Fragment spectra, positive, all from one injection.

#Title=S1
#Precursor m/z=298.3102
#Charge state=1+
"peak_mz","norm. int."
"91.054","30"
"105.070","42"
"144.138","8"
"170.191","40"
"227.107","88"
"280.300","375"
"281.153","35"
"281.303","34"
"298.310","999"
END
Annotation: C19H40NO+; most likely C19H39NO as [M+H]+. No structure assigned. Elutes at 8.7 min.

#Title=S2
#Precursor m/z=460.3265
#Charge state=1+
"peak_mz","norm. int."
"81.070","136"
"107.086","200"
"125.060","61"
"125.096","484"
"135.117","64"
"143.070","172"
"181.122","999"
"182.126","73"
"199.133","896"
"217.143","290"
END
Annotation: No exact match. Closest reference: Bonactin, CCC(O)CC1CCC(C(C)C(=O)OC(C)CC2CCC(C(C)C(=O)O)O2)O1 ([M+NH4]+ 418.2799), shifted by +42.0470 (+C3H6). 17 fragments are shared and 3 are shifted. Formula C24H42O7, [M+NH4]+. Treat the relationship as a lead only. Elutes at 8.6 min.

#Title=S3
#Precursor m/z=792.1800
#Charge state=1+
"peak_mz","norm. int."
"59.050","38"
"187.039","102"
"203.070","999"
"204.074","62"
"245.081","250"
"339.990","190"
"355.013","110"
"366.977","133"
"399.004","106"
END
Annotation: No annotation. Elutes at 8.6 min.

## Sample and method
Mass spectrometer: Q-Exactive plus
Preparation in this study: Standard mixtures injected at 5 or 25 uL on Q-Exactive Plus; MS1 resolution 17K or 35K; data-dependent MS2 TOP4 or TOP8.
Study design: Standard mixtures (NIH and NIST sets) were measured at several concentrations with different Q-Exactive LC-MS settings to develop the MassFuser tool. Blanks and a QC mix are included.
Sample metadata: run type: standard; material: NIH standard mixture; method: MS1 resolution 17K, TOP8; dose: concentration level 1
Dataset: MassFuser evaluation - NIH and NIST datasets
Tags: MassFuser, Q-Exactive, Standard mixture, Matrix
